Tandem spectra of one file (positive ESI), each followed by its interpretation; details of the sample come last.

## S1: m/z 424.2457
peak 102.055 6 C4H8NO2+; peak 154.123 18 C9H16NO+; peak 182.154 8 C11H20NO+; peak 200.128 70 C10H18NO3+; peak 214.144 46 C11H20NO3+; peak 228.159 100 C12H22NO3+ (loss of C12H13NaO); peak 242.175 26 C13H24NO3+ (loss of C11H11NaO)
Result: Ion formula C24H35NNaO4+; adduct and structure open. Another ion of the same compound would help confirm this. Elutes at 288 s.

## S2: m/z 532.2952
peak 55.055 6 C4H7+; peak 83.049 9 C5H7O+; peak 95.049 5 C6H7O+; peak 95.085 6 C7H11+; peak 99.080 11 C6H11O+; peak 104.107 7 C5H14NO+; peak 119.085 10 C9H11+; peak 121.065 43 C8H9O+; peak 126.022 100 C2H8NO3S+; peak 135.080 13 C9H11O+; peak 147.080 5 C10H11O+; peak 163.075 19 C10H11O2+; peak 165.091 12 C10H13O2+; peak 184.073 13 C9H12O4+•; peak 192.032 12 C6H10NO4S+; peak 204.032 27 C7H10NO4S+; peak 208.064 10 C7H14NO4S+; peak 218.049 9 C8H12NO4S+; peak 262.074 7 C10H16NO5S+; peak 288.090 97 C12H18NO5S+; peak 290.105 19 C12H20NO5S+; peak 308.116 13 C12H22NO6S+
Result: Ion formula C26H46NO8S+; adduct and structure open. Elutes at 284 s.

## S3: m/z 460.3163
peak 83.086 5 C6H11+; peak 95.086 8 C7H11+; peak 98.060 8 C5H8NO+; peak 109.101 5 C8H13+; peak 121.065 8 C8H9O+; peak 133.101 4; peak 135.080 54 C9H11O+; peak 145.101 12 C11H13+; peak 149.096 20 C10H13O+; peak 150.091 5 C9H12NO+; peak 163.112 38 C11H15O+; peak 193.097 16 C10H13N2O2+; peak 221.128 9 C12H17N2O2+; peak 249.160 5 C14H21N2O2+; peak 263.175 100 C15H23N2O2+ (loss of C11H19NO2); peak 293.186 16 C16H25N2O3+ (loss of C10H17NO); peak 382.274 11 C25H36NO2+ (loss of CH6N2O2); peak 399.301 19 C25H39N2O2+ (loss of CH3NO2); peak 407.269 11 C26H35N2O2+ (loss of 2 H2O + NH3); peak 425.280 25 C26H37N2O3+ (loss of H2O + NH3); peak 442.306 4 C26H40N3O3+ (loss of H2O); peak 443.292 7 C26H39N2O4+ (loss of NH3)
Result: Tentative composition C26H42N3O4+. Elutes at 319 s.

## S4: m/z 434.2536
peak 81.070 15 C6H9+; peak 93.070 15 C7H9+; peak 95.085 17 C7H11+; peak 107.086 15 C8H11+; peak 109.101 16 C8H13+; peak 133.101 18; peak 135.080 100 C9H11O+; peak 138.055 16 C7H8NO2+; peak 145.101 22 C11H13+; peak 149.096 21 C10H13O+; peak 150.092 15 C9H12NO+; peak 184.060 27 C8H10NO4+; peak 192.102 32 C11H14NO2+; peak 208.133 20 C12H18NO2+; peak 216.102 22 C13H14NO2+; peak 254.138 26 C13H20NO4+ (loss of C11H16O2); peak 268.132 23; peak 282.148 15; peak 352.228 34 C23H30NO2+ (loss of CH6O4); peak 370.236 31 C23H32NO3+ (loss of CH2O2 + H2O); peak 398.233 32 C24H32NO4+ (loss of 2 H2O); peak 416.243 63 C24H34NO5+ (loss of H2O)
Result: Ion C24H36NO6+, likely [M+H]+ of C24H35NO6; structure open. Elutes at 312 s.

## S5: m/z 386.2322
peak 93.070 17 C7H9+; peak 95.049 16 C6H7O+; peak 107.085 17 C8H11+; peak 110.060 24 C6H8NO+; peak 119.085 19 C9H11+; peak 124.076 16 C7H10NO+; peak 133.101 23; peak 135.080 75 C9H11O+; peak 145.101 24 C11H13+; peak 150.091 20 C9H12NO+; peak 154.050 20 C7H8NO3+; peak 157.101 16 C12H13+; peak 162.091 31 C10H12NO+; peak 163.112 16 C11H15O+; peak 164.107 21 C10H14NO+; peak 190.122 16 C12H16NO+ (loss of C11H16O3); peak 208.097 17 C11H14NO3+ (loss of C12H18O); peak 312.232 35 C21H30NO+ (loss of C2H2O3); peak 322.216 28 C22H28NO+ (loss of CH2O2 + H2O); peak 340.227 100 C22H30NO2+ (loss of CH2O2); peak 368.221 19 C23H30NO3+ (loss of H2O); peak 386.232 93 C23H32NO4+ precursor
Result: Ion formula C23H32NO4+; adduct and structure open. Likely class: Prenol lipids. Elutes at 322 s.

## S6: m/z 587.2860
peak 136.062 6; peak 184.074 8; peak 271.108 4 C15H15N2O3+; peak 285.123 9 C16H17N2O3+; peak 286.131 6; peak 297.123 10 C17H17N2O3+; peak 299.139 7 C17H19N2O3+; peak 302.139 5 C17H20NO4+; peak 392.195 9; peak 450.202 55 C25H28N3O5+ (loss of C8H11NO); peak 464.218 100 C26H30N3O5+ (loss of C7H9NO); peak 465.227 21; peak 587.284 5 C33H39N4O6+ precursor
Result: Ion C33H39N4O6+, likely [M+H]+ of C33H38N4O6; structure open. Likely class: Tetrapyrroles and derivatives. Elutes at 284 s.
Ranked candidates for C33H38N4O6 [M+H]+: C=CC1=C(C)C(Cc2[nH]c(C=c3[nH]c(=CC4=NC(=O)C(C)C4=CC)c(C)c3CCC(=O)O)c(CCC(=O)O)c2C)NC1=O (30%); none of these (70%)

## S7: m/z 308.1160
peak 55.055 38 C4H7+; peak 69.034 5 C4H5O+; peak 79.054 6 C6H7+; peak 83.049 39 C5H7O+; peak 85.028 10 C4H5O2+; peak 93.070 11 C7H9+; peak 97.065 5 C6H9O+; peak 101.060 45 C5H9O2+; peak 105.070 5 C8H9+; peak 119.085 17 C9H11+ (loss of C3H11NO6S); peak 121.065 11 C8H9O+ (loss of C4H13NO5S); peak 123.044 6 C7H7O2+ (loss of C5H15NO4S); peak 126.022 100 C2H8NO3S+ (loss of C10H14O3); peak 137.096 9 C9H13O+ (loss of C3H9NO5S); peak 147.080 8 C10H11O+ (loss of C2H11NO5S); peak 165.091 15 C10H13O2+ (loss of C2H9NO4S); peak 183.101 23 C10H15O3+ (loss of C2H7NO3S); peak 192.032 9 C6H10NO4S+ (loss of C6H12O2); peak 208.064 18 C7H14NO4S+ (loss of C5H8O2); peak 220.063 5 C8H14NO4S+ (loss of C4H8O2); peak 290.106 5 C12H20NO5S+ (loss of H2O); peak 308.116 44 C12H22NO6S+ precursor
Result: Tentative composition C12H22NO6S+. Elutes at 299 s.

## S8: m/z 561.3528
peak 58.066 8 C3H8N+; peak 60.081 25 C3H10N+; peak 81.034 11 C5H5O+; peak 93.070 7 C7H9+; peak 95.049 12 C6H7O+; peak 95.085 8 C7H11+; peak 96.044 8 C5H6NO+; peak 107.085 8 C8H11+; peak 121.065 9 C8H9O+; peak 135.080 40 C9H11O+; peak 145.101 8 C11H13+; peak 149.096 8 C10H13O+; peak 150.091 7 C9H12NO+; peak 163.112 10 C11H15O+; peak 276.159 7 C16H22NO3+; peak 288.160 8 C17H22NO3+; peak 381.238 11 C20H33N2O5+ (loss of C11H16O2); peak 392.258 7; peak 411.248 15 C21H35N2O6+ (loss of C10H14O); peak 420.253 11; peak 543.342 34 C31H47N2O6+ (loss of H2O); peak 561.353 100 C31H49N2O7+ precursor
Result: Tentative composition C31H49N2O7+. Elutes at 286 s.

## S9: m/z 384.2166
peak 105.070 9 C8H9+; peak 110.060 11 C6H8NO+; peak 121.065 9 C8H9O+; peak 131.085 15 C10H11+; peak 133.101 14; peak 135.080 100 C9H11O+; peak 143.086 10 C11H11+; peak 145.101 11 C11H13+; peak 149.096 11 C10H13O+; peak 150.091 10 C9H12NO+; peak 154.050 39 C7H8NO3+; peak 161.096 32 C11H13O+; peak 162.091 30 C10H12NO+; peak 164.107 11 C10H14NO+; peak 176.107 11 C11H14NO+; peak 190.123 9 C12H16NO+ (loss of C11H14O3); peak 202.122 9 C13H16NO+ (loss of C10H14O3); peak 208.097 24 C11H14NO3+ (loss of C12H16O); peak 320.201 15 C22H26NO+ (loss of CH2O2 + H2O); peak 338.211 24 C22H28NO2+ (loss of CH2O2); peak 366.206 10 C23H28NO3+ (loss of H2O); peak 384.217 42 C23H30NO4+ precursor
Result: Ion formula C23H30NO4+; adduct and structure open. Elutes at 300 s.

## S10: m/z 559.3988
peak 55.055 81 C4H7+; peak 81.070 22 C6H9+; peak 83.049 60 C5H7O+; peak 85.028 21 C4H5O2+; peak 93.070 18 C7H9+; peak 95.085 34 C7H11+; peak 101.060 88 C5H9O2+; peak 107.085 18 C8H11+; peak 109.101 24 C8H13+; peak 119.086 17 C9H11+; peak 121.101 33; peak 133.101 15; peak 135.117 18; peak 141.054 16 C7H9O3+; peak 147.117 17 C11H15+; peak 165.091 18 C10H13O2+; peak 183.102 48 C10H15O3+; peak 341.283 27 C24H37O+; peak 349.129 17; peak 359.294 100 C24H39O2+; peak 499.270 27; peak 559.397 50 C34H55O6+ precursor
Result: Ion formula C34H55O6+; adduct and structure open. Elutes at 313 s.

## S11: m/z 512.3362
peak 95.085 5 C7H11+; peak 109.101 4 C8H13+; peak 152.071 12 C8H10NO2+; peak 166.086 24 C9H12NO2+; peak 178.086 5 C10H12NO2+; peak 180.102 7 C10H14NO2+; peak 192.102 8 C11H14NO2+; peak 205.195 7 C15H25+; peak 216.102 100 C13H14NO2+; peak 218.118 5 C13H16NO2+; peak 230.117 12 C14H16NO2+; peak 282.149 6 C18H20NO2+; peak 284.165 4 C18H22NO2+; peak 434.305 27 C29H40NO2+ (loss of C2H6O3); peak 452.316 28 C29H42NO3+ (loss of C2H4O2); peak 512.337 36 C31H46NO5+ precursor
Result: Ion formula C31H46NO5+; adduct and structure open. Elutes at 318 s.

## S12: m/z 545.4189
peak 67.055 16 C5H7+; peak 79.054 21 C6H7+; peak 81.070 14 C6H9+; peak 85.065 77 C5H9O+; peak 93.070 19 C7H9+; peak 95.085 15 C7H11+; peak 97.065 10 C6H9O+; peak 105.070 13 C8H9+; peak 107.085 100 C8H11+; peak 121.101 45; peak 123.080 18 C8H11O+; peak 125.060 28 C7H9O2+; peak 131.085 16 C10H11+; peak 135.117 9; peak 141.091 19 C8H13O2+; peak 143.070 26 C7H11O3+; peak 149.096 86 C10H13O+; peak 167.107 28 C10H15O2+; peak 185.117 11 C10H17O3+; peak 343.299 22 C24H39O+; peak 361.310 65 C24H41O2+ (loss of C10H16O3); peak 545.423 7 C34H57O5+ precursor
Result: Tentative composition C34H57O5+. Elutes at 326 s.

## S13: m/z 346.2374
peak 81.034 6 C5H5O+; peak 81.070 8 C6H9+; peak 93.070 9 C7H9+; peak 95.085 6 C7H11+; peak 96.044 19 C5H6NO+; peak 105.070 5 C8H9+; peak 107.085 8 C8H11+; peak 110.060 10 C6H8NO+; peak 131.085 5 C10H11+; peak 133.101 7; peak 135.080 100 C9H11O+; peak 145.101 8 C11H13+; peak 150.091 23 C9H12NO+ (loss of C12H20O2); peak 152.107 5 C9H14NO+ (loss of C12H18O2); peak 159.117 5 C12H15+ (loss of C9H17NO3); peak 164.107 5 C10H14NO+ (loss of C11H18O2); peak 166.122 7 C10H16NO+ (loss of C11H16O2); peak 178.123 6 C11H16NO+ (loss of C10H16O2); peak 300.232 8 C20H30NO+ (loss of CH2O2); peak 310.216 10 C21H28NO+ (loss of 2 H2O); peak 328.227 52 C21H30NO2+ (loss of H2O); peak 346.238 12 C21H32NO3+ precursor
Result: Ion C21H32NO3+, likely [M+H]+ of C21H31NO3; structure open. Elutes at 326 s.

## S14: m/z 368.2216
peak 95.086 8 C7H11+; peak 105.070 7 C8H9+; peak 107.086 7 C8H11+; peak 110.060 9 C6H8NO+; peak 119.086 8 C9H11+; peak 131.086 10 C10H11+; peak 136.076 12 C8H10NO+; peak 138.091 8 C8H12NO+; peak 143.086 8 C11H11+; peak 145.101 46 C11H13+; peak 154.050 8 C7H8NO3+; peak 157.101 12 C12H13+; peak 159.117 12 C12H15+; peak 164.107 16 C10H14NO+; peak 171.117 7 C13H15+ (loss of C10H15NO3); peak 182.081 32 C9H12NO3+ (loss of C14H18); peak 210.113 7 C11H16NO3+ (loss of C12H14); peak 213.164 7 C16H21+ (loss of C7H9NO3); peak 265.195 8 C20H25+ (loss of C3H5NO3); peak 322.216 41 C22H28NO+ (loss of CH2O2); peak 340.227 10 C22H30NO2+ (loss of CO); peak 368.222 100 C23H30NO3+ precursor
Result: Ion formula C23H30NO3+; adduct and structure open. Elutes at 325 s.

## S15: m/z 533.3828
peak 55.055 64 C4H7+; peak 67.055 11 C5H7+; peak 81.070 11 C6H9+; peak 83.049 51 C5H7O+; peak 85.028 18 C4H5O2+; peak 93.070 13 C7H9+; peak 95.085 11 C7H11+; peak 101.060 66 C5H9O2+; peak 119.085 17 C9H11+; peak 121.101 25; peak 133.101 11; peak 135.080 14 C9H11O+; peak 135.117 12; peak 141.054 15 C7H9O3+; peak 147.080 10 C10H11O+; peak 149.096 9 C10H13O+; peak 165.091 16 C10H13O2+; peak 183.101 46 C10H15O3+; peak 217.195 17 C16H25+; peak 235.169 9 C15H23O2+; peak 315.268 24 C22H35O+; peak 333.279 100 C22H37O2+
Result: Ion formula C32H53O6+; adduct and structure open. Elutes at 302 s.

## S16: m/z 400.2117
peak 81.034 28 C5H5O+; peak 81.070 14 C6H9+; peak 82.065 16 C5H8N+; peak 93.070 16 C7H9+; peak 95.049 18 C6H7O+; peak 105.070 14 C8H9+; peak 107.085 13 C8H11+; peak 108.044 67 C6H6NO+; peak 121.065 18 C8H9O+; peak 128.071 12 C6H10NO2+; peak 135.080 94 C9H11O+; peak 145.101 18 C11H13+; peak 149.096 17 C10H13O+; peak 154.050 100 C7H8NO3+; peak 168.065 26 C8H10NO3+; peak 175.111 14 C12H15O+; peak 176.107 21 C11H14NO+; peak 196.060 81 C9H10NO4+; peak 222.112 23 C12H16NO3+ (loss of C11H14O2); peak 364.190 13 C23H26NO3+ (loss of 2 H2O); peak 382.201 18 C23H28NO4+ (loss of H2O); peak 400.212 47 C23H30NO5+ precursor
Result: Ion formula C23H30NO5+; adduct and structure open. Elutes at 299 s.

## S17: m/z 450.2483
peak 93.070 20 C7H9+; peak 110.060 26 C6H8NO+; peak 119.086 18 C9H11+; peak 121.101 21; peak 133.101 18; peak 135.080 16 C9H11O+; peak 154.050 44 C7H8NO3+; peak 162.091 21 C10H12NO+; peak 164.107 33 C10H14NO+; peak 177.091 17 C11H13O2+; peak 178.123 36 C11H16NO+; peak 190.122 17 C12H16NO+; peak 208.133 58 C12H18NO2+; peak 224.128 26 C12H18NO3+; peak 254.139 49 C13H20NO4+ (loss of C11H16O3); peak 308.201 19 C21H26NO+ (loss of C3H10O6); peak 326.211 16 C21H28NO2+ (loss of C3H8O5); peak 336.196 18 C22H26NO2+ (loss of C2H10O5); peak 354.206 100 C22H28NO3+ (loss of C2H8O4); peak 372.217 22 C22H30NO4+ (loss of C2H6O3); peak 400.212 83 C23H30NO5+ (loss of CH6O2); peak 432.239 30 C24H34NO6+ (loss of H2O)
Result: Ion C24H36NO7+, likely [M+H]+ of C24H35NO7; structure open. Elutes at 281 s.

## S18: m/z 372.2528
peak 74.060 7 C3H8NO+; peak 81.070 8 C6H9+; peak 95.086 12 C7H11+; peak 109.101 8 C8H13+; peak 119.086 7 C9H11+; peak 121.065 13 C8H9O+; peak 122.060 11 C7H8NO+; peak 126.055 8 C6H8NO2+; peak 135.080 100 C9H11O+; peak 135.117 7; peak 140.070 29 C7H10NO2+; peak 145.101 24 C11H13+; peak 149.096 13 C10H13O+; peak 163.112 31 C11H15O+; peak 168.102 25 C9H14NO2+; peak 196.133 14 C11H18NO2+ (loss of C12H16O); peak 210.149 8 C12H20NO2+ (loss of C11H14O); peak 222.149 8 C13H20NO2+ (loss of C10H14O); peak 252.196 9 C15H26NO2+ (loss of C8H8O); peak 328.227 7 C21H30NO2+ (loss of C2H4O); peak 354.243 56 C23H32NO2+ (loss of H2O); peak 372.253 41 C23H34NO3+ precursor
Result: Ion formula C23H34NO3+; adduct and structure open. Elutes at 323 s.

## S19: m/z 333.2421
peak 79.054 14 C6H7+; peak 81.070 40 C6H9+; peak 93.070 43 C7H9+; peak 95.085 52 C7H11+; peak 97.065 15 C6H9O+; peak 105.070 33 C8H9+; peak 107.085 36 C8H11+; peak 109.101 25 C8H13+; peak 111.080 20 C7H11O+; peak 119.085 36 C9H11+; peak 121.101 32; peak 133.101 34; peak 135.080 100 C9H11O+ (loss of C12H22O2); peak 135.117 32; peak 137.096 54 C9H13O+ (loss of C12H20O2); peak 145.101 19 C11H13+ (loss of C10H20O3); peak 147.117 21 C11H15+ (loss of C10H18O3); peak 153.091 15; peak 159.117 15 C12H15+ (loss of C9H18O3); peak 161.132 65 C12H17+ (loss of C9H16O3); peak 315.232 29; peak 333.242 64 C21H33O3+ precursor
Result: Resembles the [M+H]+ spectrum of 5-(1,2,4a,5-tetramethyl-7-oxo-3,4,8,8a-tetrahydro-2H-naphthalen-1-yl)-3-methylpentanoic acid (CC1=CC(=O)CC2C1(C)CCC(C)C2(C)CCC(C)CC(=O)O, m/z 321.2424); the precursor differs by +C. That gives C21H32O3 ([M+H]+). Treat the relationship as a lead only. Elutes at 320 s.

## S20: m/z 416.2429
peak 93.070 44 C7H9+; peak 95.085 52 C7H11+; peak 105.070 46 C8H9+; peak 107.085 44 C8H11+; peak 108.044 32 C6H6NO+; peak 109.101 44 C8H13+; peak 119.086 48 C9H11+; peak 121.065 33 C8H9O+; peak 121.101 34; peak 133.101 91; peak 147.117 45 C11H15+; peak 154.050 47 C7H8NO3+; peak 164.107 76 C10H14NO+; peak 178.123 42 C11H16NO+; peak 190.122 100 C12H16NO+; peak 210.112 60 C11H16NO3+; peak 224.128 60 C12H18NO3+ (loss of C12H16O2); peak 236.128 64 C13H18NO3+ (loss of C11H16O2); peak 352.227 48 C23H30NO2+ (loss of CH2O2 + H2O); peak 370.237 44 C23H32NO3+ (loss of CH2O2); peak 398.234 32 C24H32NO4+ (loss of H2O); peak 416.239 32 C24H34NO5+ precursor
Result: Ion C24H34NO5+, likely [M+H]+ of C24H33NO5; structure open. Likely class: Prenol lipids. Elutes at 296 s.

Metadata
Source given for the study: environmental samples
Acquired on: Q Exactive
Study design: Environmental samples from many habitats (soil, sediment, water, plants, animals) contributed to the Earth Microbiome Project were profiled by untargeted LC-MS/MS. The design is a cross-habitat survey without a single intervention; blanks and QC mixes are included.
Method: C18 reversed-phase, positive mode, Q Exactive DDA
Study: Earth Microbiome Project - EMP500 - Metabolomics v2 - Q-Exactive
